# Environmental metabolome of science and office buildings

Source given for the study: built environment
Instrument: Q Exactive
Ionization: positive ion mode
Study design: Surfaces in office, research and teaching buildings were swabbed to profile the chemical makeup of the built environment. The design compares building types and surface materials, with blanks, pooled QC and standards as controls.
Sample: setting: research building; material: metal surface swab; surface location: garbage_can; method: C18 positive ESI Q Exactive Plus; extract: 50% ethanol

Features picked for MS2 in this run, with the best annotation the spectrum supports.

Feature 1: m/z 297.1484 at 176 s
strong (>30%): 107.0491 [C7H7O+ (loss of C12H14O2)] 131.0491 [C9H7O+ (loss of C10H14O2)] 133.0648 [C9H9O+ (loss of C10H12O2)] 237.0909 [C16H13O2+ (loss of C3H8O)] 279.1376 [C19H19O2+ (loss of H2O)]
medium (5-30%): 123.0439 [C7H7O2+ (loss of C12H14O)] 132.0571 [C9H8O+•] 149.0596 [C9H9O2+ (loss of C10H12O)] 159.0804 [C11H11O+ (loss of C8H10O2)] 177.0909 [C11H13O2+ (loss of C8H8O)] 199.0753 [C13H11O2+ (loss of C6H10O)] 211.0753 [C14H11O2+ (loss of C5H10O)] 225.0908 [C15H13O2+ (loss of C4H8O)] 280.1410
Best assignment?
Composition C19H21O3+; not identified further.

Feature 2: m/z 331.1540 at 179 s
strong (>30%): 163.0752 [C10H11O2+ (loss of C9H12O3)] 211.0753 [C14H11O2+ (loss of C5H12O3)] 237.0907 [C16H13O2+ (loss of C3H10O3)] 249.0909 [C17H13O2+ (loss of C2H10O3)] 259.1115 [C19H15O+ (loss of H8O4)] 277.1220 [C19H17O2+ (loss of 3 H2O)]
medium (5-30%): 137.0597 [C8H9O2+ (loss of C11H14O3)] 149.0597 [C9H9O2+ (loss of C10H14O3)] 151.0752 [C9H11O2+ (loss of C10H12O3)] 249.1272 [C18H17O+ (loss of CH6O4)] 251.1065 [C17H15O2+ (loss of C2H8O3)] 253.0858 [C16H13O3+ (loss of C3H10O2)] 253.1222 [C17H17O2+ (loss of C2H6O3)] 295.1320 [C19H19O3+ (loss of 2 H2O)]
Identity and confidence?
Composition C19H23O5+; not identified further.

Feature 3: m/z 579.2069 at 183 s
strong (>30%): 167.0702 [C9H11O3+] 579.2067 [C28H35O13+ precursor]
medium (5-30%): 168.0736 173.0596 [C11H9O2+] 181.0494 [C9H9O4+] 205.0859 [C12H13O3+] 233.0807 [C13H13O4+] 235.0962 [C13H15O4+] 387.1435 [C21H23O7+ (loss of C7H12O6)] 417.1541 [C22H25O8+ (loss of C6H10O5)]
weak (<5%): 123.0440 127.0389 [C6H7O3+] 388.1468 418.1578
Which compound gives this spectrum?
Composition C28H35O13+; not identified further. Class: Lignan glycosides.
Structure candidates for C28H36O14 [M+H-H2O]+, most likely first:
  COc1cc(C2OCC3(OC4OC(CO)C(O)C(O)C4O)C(c4cc(OC)c(O)c(OC)c4)OCC23)cc(OC)c1O 0.15
  none of these 0.85

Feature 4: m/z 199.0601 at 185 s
strong (>30%): 140.0467 [C7H8O3+•] 155.0701 [C8H11O3+ (loss of CO2)]
medium (5-30%): 91.0542 [C7H7+ (loss of C2H4O5)] 95.0491 [C6H7O+ (loss of C3H4O4)] 106.9919 123.0440 [C7H7O2+ (loss of C2H4O3)] 125.0025 128.9506 146.9612 158.0027 158.9612 176.0133 181.0495 [C9H9O4+ (loss of H2O)] 181.0858
What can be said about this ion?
C9H11O5+; most likely C9H10O5 as [M+H]+. No structure assigned. Class: Benzene and substituted derivatives.
Structure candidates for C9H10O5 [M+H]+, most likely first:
  Syringic acid, COc1cc(C(=O)O)cc(OC)c1O 0.10
  3-Hydroxy-4,5-dimethoxybenzoic acid, COc1cc(C(=O)O)cc(O)c1OC 0.08
  none of these 0.82

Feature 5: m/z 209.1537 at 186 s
strong (>30%): 71.0491 [C4H7O+ (loss of C9H14O)] 93.0698 [C7H9+ (loss of C6H12O2)] 99.0440 [C5H7O2+ (loss of C8H14)] 99.0803 [C6H11O+ (loss of C7H10O)] 109.0647 [C7H9O+ (loss of C6H12O)] 123.0803 [C8H11O+ (loss of C5H10O)] 133.1011 [C10H13+ (loss of C3H8O2)] 135.0803 [C9H11O+ (loss of C4H10O)] 149.0596 151.1116 [C10H15O+ (loss of C3H6O)] 153.0908 [C9H13O2+ (loss of C4H8)] 177.0545 191.1429 [C13H19O+ (loss of H2O)] 209.1534 [C13H21O2+ precursor]
Annotation?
Composition C13H21O2+; not identified further.

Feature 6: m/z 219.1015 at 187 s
strong (>30%): 189.0910 [C12H13O2+ (loss of CH2O)] 219.1015 [C13H15O3+ precursor]
medium (5-30%): 129.0698 [C10H9+ (loss of C3H6O3)] 131.0855 [C10H11+ (loss of C3H4O3)] 141.0698 [C11H9+ (loss of C2H6O3)] 157.0647 [C11H9O+ (loss of C2H6O2)] 159.0804 [C11H11O+ (loss of C2H4O2)] 169.0647 [C12H9O+ (loss of CH6O2)] 174.0675 [C11H10O2+•] 175.0752 [C11H11O2+ (loss of C2H4O)] 190.0943 191.1066 [C12H15O2+ (loss of CO)] 201.0910 [C13H13O2+ (loss of H2O)]
weak (<5%): 186.0675
Identity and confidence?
Composition C13H15O3+; not identified further.

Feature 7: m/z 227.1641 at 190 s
strong (>30%): 71.0492 [C4H7O+ (loss of C9H16O2)] 91.0542 [C7H7+ (loss of C6H16O3)] 99.0440 [C5H7O2+ (loss of C8H16O)] 123.0804 [C8H11O+ (loss of C5H12O2)] 133.1011 [C10H13+ (loss of C3H10O3)] 151.1116 [C10H15O+ (loss of C3H8O2)] 167.0702 191.1429 [C13H19O+ (loss of 2 H2O)] 209.1534 [C13H21O2+ (loss of H2O)]
medium (5-30%): 99.0804 [C6H11O+ (loss of C7H12O2)] 109.1012 [C8H13+ (loss of C5H10O3)] 153.0908 [C9H13O2+ (loss of C4H10O)] 173.1324 [C13H17+ (loss of 3 H2O)] 227.1618 [C13H23O3+ precursor]
What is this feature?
Composition C13H23O3+; not identified further.

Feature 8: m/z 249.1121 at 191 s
strong (>30%): 249.1118 [C14H17O4+ precursor]
medium (5-30%): 131.0855 [C10H11+ (loss of C4H6O4)] 159.0803 [C11H11O+ (loss of C3H6O3)] 161.0959 [C11H13O+ (loss of C3H4O3)] 187.0753 [C12H11O2+ (loss of C2H6O2)] 189.0909 [C12H13O2+ (loss of C2H4O2)] 204.0780 [C12H12O3+•] 231.1014 [C14H15O3+ (loss of H2O)]
weak (<5%): 129.0698 [C10H9+ (loss of C4H8O4)] 157.0646 [C11H9O+ (loss of C3H8O3)] 171.0801 [C12H11O+ (loss of C2H6O3)] 199.0752 [C13H11O2+ (loss of CH6O2)] 216.0780 [C13H12O3+•] 221.1168 [C13H17O3+ (loss of CO)]
Best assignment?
Composition C14H17O4+; not identified further.
